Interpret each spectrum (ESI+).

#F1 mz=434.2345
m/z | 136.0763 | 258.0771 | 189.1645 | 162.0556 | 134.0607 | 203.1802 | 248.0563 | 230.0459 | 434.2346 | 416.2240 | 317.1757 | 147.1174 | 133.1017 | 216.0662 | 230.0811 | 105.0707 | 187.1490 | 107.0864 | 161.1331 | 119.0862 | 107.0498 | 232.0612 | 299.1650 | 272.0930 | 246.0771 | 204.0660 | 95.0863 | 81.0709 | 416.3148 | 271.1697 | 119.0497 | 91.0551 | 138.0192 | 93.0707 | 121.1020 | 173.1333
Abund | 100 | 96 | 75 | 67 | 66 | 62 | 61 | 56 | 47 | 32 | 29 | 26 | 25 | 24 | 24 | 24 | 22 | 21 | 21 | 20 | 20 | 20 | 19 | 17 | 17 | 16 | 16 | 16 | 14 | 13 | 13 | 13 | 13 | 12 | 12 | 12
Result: Main product ions: 258.0771 C14H12NO4+, 189.1645 C14H21+, 162.0556 C9H8NO2+, 136.0763 C8H10NO+. Ion formula C27H32NO4+; adduct and structure open. Eluted at 7.4 min.

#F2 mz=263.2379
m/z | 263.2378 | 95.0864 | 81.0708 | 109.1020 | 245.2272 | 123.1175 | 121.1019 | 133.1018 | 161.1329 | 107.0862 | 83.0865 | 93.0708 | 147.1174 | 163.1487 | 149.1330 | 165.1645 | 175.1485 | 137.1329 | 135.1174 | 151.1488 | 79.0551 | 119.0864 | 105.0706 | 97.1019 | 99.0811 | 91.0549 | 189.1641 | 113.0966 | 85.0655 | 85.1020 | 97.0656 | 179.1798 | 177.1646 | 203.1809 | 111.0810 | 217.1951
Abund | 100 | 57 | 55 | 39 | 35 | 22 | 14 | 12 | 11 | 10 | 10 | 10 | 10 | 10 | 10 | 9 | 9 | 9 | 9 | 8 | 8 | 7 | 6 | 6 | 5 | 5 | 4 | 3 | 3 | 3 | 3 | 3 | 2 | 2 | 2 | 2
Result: Assigned ions: 245.2272 C18H29+, 123.1175 C9H15+, 121.1019 C9H13+, 109.1020 C8H13+, 95.0864 C7H11+, 81.0708 C6H9+. Ion formula C18H31O+; adduct and structure open. Eluted at 7.7 min.

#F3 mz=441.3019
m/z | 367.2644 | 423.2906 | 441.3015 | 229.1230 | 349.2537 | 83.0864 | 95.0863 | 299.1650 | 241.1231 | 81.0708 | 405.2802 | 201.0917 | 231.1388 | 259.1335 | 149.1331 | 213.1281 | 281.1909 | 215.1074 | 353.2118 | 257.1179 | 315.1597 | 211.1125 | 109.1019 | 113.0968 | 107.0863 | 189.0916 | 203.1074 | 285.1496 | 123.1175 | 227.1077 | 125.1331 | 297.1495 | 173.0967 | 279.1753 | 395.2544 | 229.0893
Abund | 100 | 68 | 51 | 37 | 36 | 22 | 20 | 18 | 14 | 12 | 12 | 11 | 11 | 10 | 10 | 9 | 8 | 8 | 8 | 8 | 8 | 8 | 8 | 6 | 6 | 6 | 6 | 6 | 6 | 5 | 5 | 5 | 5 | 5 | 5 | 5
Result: Peaks explained: 423.2906 C28H39O3+, 367.2644 C25H35O2+, 349.2537 C25H33O+, 229.1230 C15H17O2+, 95.0863 C7H11+, 83.0864 C6H11+. Ion formula C28H41O4+; adduct and structure open. Eluted at 7.5 min.

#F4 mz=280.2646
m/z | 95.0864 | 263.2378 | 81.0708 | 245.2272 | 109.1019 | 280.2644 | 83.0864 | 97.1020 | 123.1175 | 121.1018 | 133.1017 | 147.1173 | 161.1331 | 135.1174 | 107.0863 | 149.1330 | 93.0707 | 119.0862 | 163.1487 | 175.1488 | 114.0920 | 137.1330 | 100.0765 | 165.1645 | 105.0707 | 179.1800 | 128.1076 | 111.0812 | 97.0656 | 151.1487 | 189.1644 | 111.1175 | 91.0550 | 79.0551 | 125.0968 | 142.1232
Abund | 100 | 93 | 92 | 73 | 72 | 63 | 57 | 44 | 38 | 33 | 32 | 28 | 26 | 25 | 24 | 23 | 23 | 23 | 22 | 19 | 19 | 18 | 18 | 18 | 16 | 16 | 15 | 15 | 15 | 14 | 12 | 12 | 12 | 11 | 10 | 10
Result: Assigned ions: 263.2378 C18H31O+, 245.2272 C18H29+, 95.0864 C7H11+, 81.0708 C6H9+. Ion formula C18H34NO+; adduct and structure open. Class: Fatty Acyls. Eluted at 7.7 min.

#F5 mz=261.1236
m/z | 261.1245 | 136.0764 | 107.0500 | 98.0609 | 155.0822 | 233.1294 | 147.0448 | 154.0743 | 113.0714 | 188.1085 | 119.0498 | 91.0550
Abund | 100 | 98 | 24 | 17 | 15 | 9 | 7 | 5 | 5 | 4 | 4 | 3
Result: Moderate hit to cyclo(tyrosyl-prolyl), O=C1C(Cc2ccc(O)cc2)N=C(O)C2CCCN12; C14H16N2O3 as [M+H]+. The formula is firmer than the structure. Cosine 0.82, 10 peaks. Eluted at 7.6 min.

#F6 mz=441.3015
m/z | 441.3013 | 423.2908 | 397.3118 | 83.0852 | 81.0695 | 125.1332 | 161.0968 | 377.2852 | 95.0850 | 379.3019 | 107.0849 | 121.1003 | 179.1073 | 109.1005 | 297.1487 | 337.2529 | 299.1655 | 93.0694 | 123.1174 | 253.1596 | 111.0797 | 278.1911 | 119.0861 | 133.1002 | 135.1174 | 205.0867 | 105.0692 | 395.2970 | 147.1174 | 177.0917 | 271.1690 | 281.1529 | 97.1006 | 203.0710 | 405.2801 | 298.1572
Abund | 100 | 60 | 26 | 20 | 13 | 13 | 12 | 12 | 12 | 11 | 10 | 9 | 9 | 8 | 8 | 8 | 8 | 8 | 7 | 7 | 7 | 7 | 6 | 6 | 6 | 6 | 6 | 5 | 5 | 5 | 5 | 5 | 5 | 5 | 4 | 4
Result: Fragments: 423.2908 C28H39O3+, 397.3118 C27H41O2+, 83.0852 C6H11+. Ion formula C28H41O4+; adduct and structure open. Eluted at 7.8 min.

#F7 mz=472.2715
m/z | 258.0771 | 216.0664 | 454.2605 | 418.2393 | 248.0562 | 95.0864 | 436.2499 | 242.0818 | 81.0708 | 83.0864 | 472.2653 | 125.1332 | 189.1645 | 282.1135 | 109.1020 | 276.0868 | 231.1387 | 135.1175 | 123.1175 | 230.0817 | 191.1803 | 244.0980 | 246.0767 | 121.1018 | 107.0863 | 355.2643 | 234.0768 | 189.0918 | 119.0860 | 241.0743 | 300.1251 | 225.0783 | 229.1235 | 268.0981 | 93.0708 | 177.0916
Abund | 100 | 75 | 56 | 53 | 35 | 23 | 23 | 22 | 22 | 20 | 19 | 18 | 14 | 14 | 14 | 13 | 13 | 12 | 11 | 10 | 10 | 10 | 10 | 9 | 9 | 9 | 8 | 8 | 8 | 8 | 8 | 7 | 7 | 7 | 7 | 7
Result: Peaks explained: 454.2605 C27H36NO5+, 258.0771 C14H12NO4+, 216.0664 C12H10NO3+. Ion formula C27H38NO6+; adduct and structure open. Eluted at 7.8 min.

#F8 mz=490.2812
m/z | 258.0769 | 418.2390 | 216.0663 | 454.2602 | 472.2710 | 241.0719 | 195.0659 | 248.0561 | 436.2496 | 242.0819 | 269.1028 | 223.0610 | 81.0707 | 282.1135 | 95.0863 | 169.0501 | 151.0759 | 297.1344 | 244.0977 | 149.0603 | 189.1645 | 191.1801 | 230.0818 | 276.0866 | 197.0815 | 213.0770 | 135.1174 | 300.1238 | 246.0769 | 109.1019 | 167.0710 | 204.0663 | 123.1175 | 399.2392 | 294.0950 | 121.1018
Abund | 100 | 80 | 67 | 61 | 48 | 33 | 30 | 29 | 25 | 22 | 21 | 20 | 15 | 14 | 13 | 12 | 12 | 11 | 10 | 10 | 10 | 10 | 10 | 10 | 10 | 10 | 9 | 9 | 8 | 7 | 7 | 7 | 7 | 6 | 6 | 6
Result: Assigned ions: 472.2710 C27H38NO6+, 454.2602 C27H36NO5+, 418.2390 C27H32NO3+, 258.0769 C14H12NO4+, 241.0719 C11H13O6+, 216.0663 C12H10NO3+. Ion formula C27H40NO7+; adduct and structure open. Eluted at 7.8 min.

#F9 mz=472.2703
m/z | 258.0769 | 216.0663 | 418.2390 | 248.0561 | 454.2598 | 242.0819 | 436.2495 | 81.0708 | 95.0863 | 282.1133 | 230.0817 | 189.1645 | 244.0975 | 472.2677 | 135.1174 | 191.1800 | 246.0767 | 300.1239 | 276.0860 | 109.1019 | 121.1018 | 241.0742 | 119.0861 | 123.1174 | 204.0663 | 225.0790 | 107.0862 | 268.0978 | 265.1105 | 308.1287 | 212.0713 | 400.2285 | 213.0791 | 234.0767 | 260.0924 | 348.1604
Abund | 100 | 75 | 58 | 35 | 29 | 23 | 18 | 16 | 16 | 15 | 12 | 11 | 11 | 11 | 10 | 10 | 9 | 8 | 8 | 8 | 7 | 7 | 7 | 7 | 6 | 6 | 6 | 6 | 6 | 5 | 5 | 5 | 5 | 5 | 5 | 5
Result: Main product ions: 418.2390 C27H32NO3+, 258.0769 C14H12NO4+, 248.0561 C12H10NO5+, 216.0663 C12H10NO3+. Ion formula C27H38NO6+; adduct and structure open. Eluted at 7.5 min.

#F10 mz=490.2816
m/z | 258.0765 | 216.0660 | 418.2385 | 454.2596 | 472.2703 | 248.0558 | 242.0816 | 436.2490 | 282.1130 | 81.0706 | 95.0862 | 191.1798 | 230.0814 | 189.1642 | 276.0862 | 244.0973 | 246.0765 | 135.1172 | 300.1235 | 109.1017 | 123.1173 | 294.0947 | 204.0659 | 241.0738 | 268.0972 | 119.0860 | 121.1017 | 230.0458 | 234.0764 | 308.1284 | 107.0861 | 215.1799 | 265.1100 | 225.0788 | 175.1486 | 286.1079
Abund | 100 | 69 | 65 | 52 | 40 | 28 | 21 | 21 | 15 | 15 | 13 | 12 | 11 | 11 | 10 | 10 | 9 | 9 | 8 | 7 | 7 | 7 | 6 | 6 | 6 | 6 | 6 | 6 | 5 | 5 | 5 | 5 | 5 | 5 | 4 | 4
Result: Peaks explained: 258.0765 C14H12NO4+, 216.0660 C12H10NO3+. Ion C27H40NO7+, likely [M+H]+ of C27H39NO7; structure open. Eluted at 7.5 min.

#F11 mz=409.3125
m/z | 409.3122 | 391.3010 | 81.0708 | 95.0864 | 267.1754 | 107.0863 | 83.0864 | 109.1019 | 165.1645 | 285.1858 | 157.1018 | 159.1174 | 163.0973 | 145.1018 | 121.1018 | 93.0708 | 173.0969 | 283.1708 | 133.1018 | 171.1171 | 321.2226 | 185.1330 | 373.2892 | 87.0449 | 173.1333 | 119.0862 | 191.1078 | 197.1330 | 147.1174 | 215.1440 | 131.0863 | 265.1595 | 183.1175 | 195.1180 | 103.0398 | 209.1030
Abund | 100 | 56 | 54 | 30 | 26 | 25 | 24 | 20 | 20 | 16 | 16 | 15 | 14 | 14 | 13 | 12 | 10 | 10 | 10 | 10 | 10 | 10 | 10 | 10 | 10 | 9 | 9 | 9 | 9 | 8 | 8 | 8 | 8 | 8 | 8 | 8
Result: Peaks explained: 391.3010 C28H39O+, 95.0864 C7H11+, 81.0708 C6H9+. Ion formula C28H41O2+; adduct and structure open. Eluted at 7.8 min.

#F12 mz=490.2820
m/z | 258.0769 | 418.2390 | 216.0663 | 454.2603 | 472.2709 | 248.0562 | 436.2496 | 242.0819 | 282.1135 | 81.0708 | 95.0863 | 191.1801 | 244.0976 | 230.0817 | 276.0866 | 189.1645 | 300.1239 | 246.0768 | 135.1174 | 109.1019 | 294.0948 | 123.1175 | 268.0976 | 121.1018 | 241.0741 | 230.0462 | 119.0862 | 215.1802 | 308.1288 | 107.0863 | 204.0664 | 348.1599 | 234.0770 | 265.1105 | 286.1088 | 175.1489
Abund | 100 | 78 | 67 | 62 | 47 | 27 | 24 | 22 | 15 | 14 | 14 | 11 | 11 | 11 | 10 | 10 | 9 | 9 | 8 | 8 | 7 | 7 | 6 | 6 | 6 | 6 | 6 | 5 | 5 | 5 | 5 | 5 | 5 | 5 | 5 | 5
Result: Assigned ions: 418.2390 C27H32NO3+, 258.0769 C14H12NO4+, 216.0663 C12H10NO3+. Ion formula C27H40NO7+; adduct and structure open. Eluted at 7.7 min.

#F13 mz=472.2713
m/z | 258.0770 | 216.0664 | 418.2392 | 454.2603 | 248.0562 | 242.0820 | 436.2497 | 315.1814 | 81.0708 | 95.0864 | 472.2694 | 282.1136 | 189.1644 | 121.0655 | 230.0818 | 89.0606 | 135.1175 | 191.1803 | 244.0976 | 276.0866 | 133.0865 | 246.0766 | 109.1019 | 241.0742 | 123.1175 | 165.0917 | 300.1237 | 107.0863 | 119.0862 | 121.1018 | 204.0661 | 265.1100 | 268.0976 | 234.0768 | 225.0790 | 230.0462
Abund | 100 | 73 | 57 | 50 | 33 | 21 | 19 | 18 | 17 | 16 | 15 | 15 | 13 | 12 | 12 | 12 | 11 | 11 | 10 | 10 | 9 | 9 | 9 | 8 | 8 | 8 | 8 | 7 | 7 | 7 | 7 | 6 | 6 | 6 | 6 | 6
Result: Main product ions: 258.0770 C14H12NO4+, 216.0664 C12H10NO3+. Ion formula C27H38NO6+; adduct and structure open. Eluted at 7.7 min.

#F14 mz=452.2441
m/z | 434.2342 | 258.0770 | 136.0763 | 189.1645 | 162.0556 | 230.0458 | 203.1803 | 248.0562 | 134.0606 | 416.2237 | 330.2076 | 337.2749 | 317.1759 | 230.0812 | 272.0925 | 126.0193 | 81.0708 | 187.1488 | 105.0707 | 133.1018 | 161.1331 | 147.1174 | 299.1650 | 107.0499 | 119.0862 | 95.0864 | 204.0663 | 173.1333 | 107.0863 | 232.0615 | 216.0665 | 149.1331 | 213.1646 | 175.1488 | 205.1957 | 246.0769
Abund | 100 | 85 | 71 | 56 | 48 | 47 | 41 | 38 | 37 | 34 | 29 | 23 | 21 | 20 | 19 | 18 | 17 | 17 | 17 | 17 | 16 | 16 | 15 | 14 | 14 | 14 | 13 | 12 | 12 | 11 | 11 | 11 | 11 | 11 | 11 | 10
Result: Peaks explained: 434.2342 C27H32NO4+, 258.0770 C14H12NO4+. Ion formula C27H34NO5+; adduct and structure open. Eluted at 7.4 min.

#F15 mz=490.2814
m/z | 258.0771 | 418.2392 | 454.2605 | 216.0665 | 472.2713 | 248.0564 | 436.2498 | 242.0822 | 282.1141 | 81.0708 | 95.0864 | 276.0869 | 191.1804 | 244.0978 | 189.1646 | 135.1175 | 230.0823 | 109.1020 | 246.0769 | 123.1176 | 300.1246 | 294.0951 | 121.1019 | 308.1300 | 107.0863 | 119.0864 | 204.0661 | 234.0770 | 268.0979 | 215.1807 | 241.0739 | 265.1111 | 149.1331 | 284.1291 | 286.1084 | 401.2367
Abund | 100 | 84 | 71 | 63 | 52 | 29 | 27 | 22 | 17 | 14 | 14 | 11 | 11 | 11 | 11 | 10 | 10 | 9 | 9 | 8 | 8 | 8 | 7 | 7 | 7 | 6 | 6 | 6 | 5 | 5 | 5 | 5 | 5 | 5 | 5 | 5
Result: Peaks explained: 454.2605 C27H36NO5+, 418.2392 C27H32NO3+, 258.0771 C14H12NO4+. Ion formula C27H40NO7+; adduct and structure open. Eluted at 7.4 min.

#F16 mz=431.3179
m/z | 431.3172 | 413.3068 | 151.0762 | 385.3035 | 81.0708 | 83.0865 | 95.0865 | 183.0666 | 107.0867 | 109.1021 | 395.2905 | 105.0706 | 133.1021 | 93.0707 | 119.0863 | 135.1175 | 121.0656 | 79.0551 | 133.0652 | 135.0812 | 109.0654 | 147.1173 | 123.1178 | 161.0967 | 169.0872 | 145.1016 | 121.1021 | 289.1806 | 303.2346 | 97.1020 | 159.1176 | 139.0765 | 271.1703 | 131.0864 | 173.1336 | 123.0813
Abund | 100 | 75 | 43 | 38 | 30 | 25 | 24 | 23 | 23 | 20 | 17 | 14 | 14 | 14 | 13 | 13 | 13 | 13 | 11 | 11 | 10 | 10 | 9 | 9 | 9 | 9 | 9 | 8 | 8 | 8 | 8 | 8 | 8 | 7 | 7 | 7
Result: Fragments: 413.3068 C27H41O3+, 183.0666 C9H11O4+, 151.0762 C9H11O2+, 95.0865 C7H11+, 83.0865 C6H11+, 81.0708 C6H9+. Ion formula C27H43O4+; adduct and structure open. Eluted at 7.4 min.

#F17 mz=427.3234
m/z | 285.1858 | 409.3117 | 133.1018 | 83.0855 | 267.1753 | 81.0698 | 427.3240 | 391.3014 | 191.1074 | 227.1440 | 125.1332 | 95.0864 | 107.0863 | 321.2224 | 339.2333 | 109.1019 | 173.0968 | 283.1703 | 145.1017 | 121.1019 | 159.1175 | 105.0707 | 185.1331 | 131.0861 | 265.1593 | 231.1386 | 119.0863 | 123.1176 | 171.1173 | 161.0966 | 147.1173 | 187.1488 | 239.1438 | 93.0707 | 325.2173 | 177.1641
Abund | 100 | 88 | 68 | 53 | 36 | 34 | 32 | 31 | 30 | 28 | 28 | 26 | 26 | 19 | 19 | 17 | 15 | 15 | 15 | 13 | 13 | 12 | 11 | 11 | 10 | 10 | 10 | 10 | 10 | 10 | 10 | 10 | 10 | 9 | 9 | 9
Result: Fragments: 409.3117 C28H41O2+, 285.1858 C19H25O2+. Ion formula C28H43O3+; adduct and structure open. Eluted at 7.8 min.

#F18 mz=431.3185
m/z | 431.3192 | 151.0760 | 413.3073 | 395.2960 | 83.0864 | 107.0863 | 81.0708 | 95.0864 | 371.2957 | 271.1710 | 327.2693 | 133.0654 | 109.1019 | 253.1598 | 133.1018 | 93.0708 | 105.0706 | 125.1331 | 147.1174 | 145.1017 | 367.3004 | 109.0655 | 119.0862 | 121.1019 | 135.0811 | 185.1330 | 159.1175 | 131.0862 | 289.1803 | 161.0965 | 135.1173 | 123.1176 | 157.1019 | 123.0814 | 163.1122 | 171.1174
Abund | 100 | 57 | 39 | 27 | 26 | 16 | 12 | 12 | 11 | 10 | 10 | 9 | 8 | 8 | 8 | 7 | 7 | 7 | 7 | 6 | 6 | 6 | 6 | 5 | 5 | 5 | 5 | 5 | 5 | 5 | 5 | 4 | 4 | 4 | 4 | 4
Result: Assigned ions: 413.3073 C27H41O3+, 395.2960 C27H39O2+, 151.0760 C9H11O2+. Ion formula C27H43O4+; adduct and structure open. Eluted at 7.7 min.

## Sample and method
Organism or sample type: Epicoccum nigrum
Acquired on: Q Exactive
Preparation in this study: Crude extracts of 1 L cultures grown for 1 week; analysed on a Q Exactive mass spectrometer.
Strain: cf0051
Material: crude extract of culture
Setting: dark
Time: 1 week
Dataset: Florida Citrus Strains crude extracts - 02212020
